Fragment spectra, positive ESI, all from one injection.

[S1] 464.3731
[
81.0699,6.7 C6H9+
93.0696,4.8 C7H9+
95.0854,16.3 C7H11+
107.0856,8.0 C8H11+
109.1012,20.7 C8H13+
119.0856,7.6 C9H11+
120.0656,4.2
121.1010,10.4 C9H13+
133.1009,5.2 C10H13+
135.1170,8.8 C10H15+
149.0974,14.1
161.1319,7.3 C12H17+
165.0912,10.5 C10H13O2+
169.0036,4.4
175.1468,5.5
189.1641,7.4 C14H21+
209.1723,4.4
215.1788,4.6 C16H23+
255.2108,19.4 C19H27+
283.2419,8.2
301.2148,5.3
375.3044,8.2 C28H39+ loss of H11NO4
383.3322,23.9 C27H43O+ loss of CH7NO3
393.3155,45.5 C28H41O+ loss of H9NO3
401.3434,5.9
411.3261,100.0 C28H43O2+ loss of 2 H2O + NH3
412.3293,9.4
425.2190,5.5
]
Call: Ion C28H50NO4+, likely [M+NH4]+ of C28H46O4; structure open. Class: Steroids and steroid derivatives. Elutes at 410 s.

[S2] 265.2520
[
55.0547,25.1 C4H7+
57.0703,20.9 C4H9+
67.0546,25.8 C5H7+
69.0702,60.7 C5H9+
71.0859,14.8 C5H11+
81.0701,45.3 C6H9+
83.0856,45.7 C6H11+
85.1012,8.8 C6H13+
93.0700,15.2 C7H9+
95.0856,51.1 C7H11+
97.0647,11.0 C6H9O+
97.1012,42.9 C7H13+
107.0856,18.3 C8H11+
109.1012,35.6 C8H13+
111.0808,5.2 C7H11O+
111.1169,16.9 C8H15+
121.1013,36.5 C9H13+
123.1165,15.6 C9H15+
135.1166,39.5 C10H15+
137.1326,5.0 C10H17+
149.1325,25.9 C11H17+
151.1482,4.6 C11H19+
163.1483,10.4 C12H19+
165.1638,9.0 C12H21+
177.1637,11.4 C13H21+ loss of C5H12O
191.1790,5.0 C14H23+ loss of C4H10O
247.2420,52.5 C18H31+ loss of H2O
265.2523,100.0 C18H33O+ (precursor)
]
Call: [M+H-H2O]+ of FA 18:1, C18H34O2; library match, given at the level the spectrum supports. Class: fatty acid. Elutes at 411 s.

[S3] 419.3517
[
57.0703,2.7
69.0703,3.3
71.0858,2.5
81.0701,6.6 C6H9+
83.0856,3.4
95.0854,10.5 C7H11+
97.0652,2.8
97.1014,2.6
105.0701,3.3
109.1012,8.8 C8H13+
119.0862,2.7
121.1009,7.2 C9H13+
131.0853,2.7
133.1013,10.7 C10H13+
135.1171,3.5
145.1008,3.0
147.1167,3.0
157.1016,12.7 C12H13+
159.1167,3.3
163.1115,6.7 C11H15O+
185.1319,2.5
211.1487,2.7
275.2347,2.9
289.2521,3.5
365.3194,20.6 C27H41+ loss of 3 H2O
383.3308,100.0 C27H43O+ loss of 2 H2O
384.3333,10.1
401.3423,16.3 C27H45O2+ loss of H2O
]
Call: Ion C27H47O3+, likely [M+H]+ of C27H46O3; structure open. Class: Steroids and steroid derivatives. Elutes at 411 s.

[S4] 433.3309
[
55.0547,10.2 C4H7+
57.0704,11.0 C4H9+
69.0701,36.7 C5H9+
71.0859,26.8 C5H11+
83.0856,38.6 C6H11+
93.0698,11.4 C7H9+
95.0857,36.0 C7H11+
97.1012,35.2 C7H13+
105.0696,19.9 C8H9+
107.0854,22.5 C8H11+
109.1013,35.7 C8H13+
121.1011,20.9 C9H13+
131.0860,10.4 C10H11+
133.1013,11.1 C10H13+
143.0856,10.3 C11H11+
145.1011,21.9 C11H13+
157.1015,23.9 C12H13+
171.1169,38.5 C13H15+
177.1268,10.1 C12H17O+
183.1169,11.3 C14H15+
199.1479,24.1 C15H19+
215.1792,11.8 C16H23+
217.1588,10.3 C15H21O+
235.1690,32.5 C15H23O2+
379.2955,16.6
397.3106,100.0 C27H41O2+ loss of 2 H2O
415.3181,30.2
415.3649,61.3
]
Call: Composition C27H45O4+; not identified further. Class: Steroids and steroid derivatives. Elutes at 413 s.

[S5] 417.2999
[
69.0702,2.9
81.0700,11.8 C6H9+
83.0858,3.1
93.0699,3.1
95.0856,11.5 C7H11+
107.0857,3.8
109.1012,3.0
121.1010,3.9
123.1167,2.6
135.1169,3.0
149.0959,11.2 C10H13O+
149.1327,2.6
163.1120,6.7 C11H15O+
165.0911,100.0 C10H13O2+
166.0942,3.2
175.1120,3.4
177.0907,12.7 C11H13O2+
187.1122,3.5
189.0913,2.5
191.1066,11.2 C12H15O2+
199.1112,8.0 C14H15O+
201.1279,2.4
203.1066,9.6 C13H15O2+
205.1227,18.0 C13H17O2+
229.1939,2.8
399.2886,21.8 C26H39O3+ loss of H2O
400.2944,3.1
417.3000,8.7 C26H41O4+ (precursor)
]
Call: Composition C26H41O4+; not identified further. Class: Prenol lipids. Elutes at 414 s.

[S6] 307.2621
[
90.9768,12.1
95.0856,5.9 C7H11+
107.0851,7.6 C8H11+
121.1014,6.8 C9H13+
123.0799,8.5 C8H11O+
135.0806,7.7 C9H11O+
153.0912,7.7 C9H13O2+
177.1277,7.0 C12H17O+
220.9060,12.1
289.2516,100.0 C20H33O+ loss of H2O
298.8984,7.0
303.7317,6.9
307.2617,64.8 C20H35O2+ (precursor)
]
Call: Best ion formula, uncertain: C20H35O2+. Elutes at 419 s.

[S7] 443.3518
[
62.0412,3.5
67.0547,3.5
69.0702,6.5 C5H9+
71.9191,2.9
81.0700,22.0 C6H9+
90.9765,4.0
93.0698,3.1
95.0853,14.8 C7H11+
107.0855,5.9 C8H11+
109.1011,16.4 C8H13+
119.0855,3.4
121.1014,7.9 C9H13+
123.1169,7.2 C9H15+
149.0964,8.1 C10H13O+
151.0762,5.5 C9H11O2+
163.1118,5.2 C11H15O+
165.0910,100.0 C10H13O2+
177.0904,4.8 C11H13O2+
187.1124,3.7
191.1063,14.6 C12H15O2+
205.1219,15.1 C13H17O2+
407.3330,6.0
414.8598,3.9
425.3416,13.6 C29H45O2+ loss of H2O
429.8923,3.7
443.3485,15.6 C29H47O3+ (precursor)
]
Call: Composition C29H47O3+; not identified further. Class: Prenol lipids. Elutes at 420 s.

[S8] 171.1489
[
55.0545,2.2
67.0547,3.2 C5H7+
72.0446,43.4 C3H6NO+ loss of C6H13N
83.0856,11.5 C6H11+ loss of C3H8N2O
88.9525,37.1
89.0709,68.7 C3H9N2O+ loss of C6H10
106.9632,12.6
107.9504,1.8
109.1008,7.0 C8H13+ loss of CH6N2O
111.0806,1.8
124.9737,4.5
125.9604,3.5
147.9903,2.1
148.9772,17.0
171.1491,100.0 C9H19N2O+ (precursor)
]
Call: Composition C9H19N2O+; not identified further. Elutes at 424 s.
Candidates for C9H18N2O [M+H]+, with the chance of each: 3-Cyclohexyl-1,1-dimethylurea, CN(C)C(=O)NC1CCCCC1 0.37; not listed 0.63

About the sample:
Organism: Rattus norvegicus
Mass spectrometer: maXis
Preparation in this study: Fecal pellets (50 mg) extracted in 50% MeOH with bead homogenization, lyophilized and resuspended. Kinetex C18 UHPLC with a water/acetonitrile formic acid gradient, positive ESI, data-dependent MS/MS.
Material: feces
Method: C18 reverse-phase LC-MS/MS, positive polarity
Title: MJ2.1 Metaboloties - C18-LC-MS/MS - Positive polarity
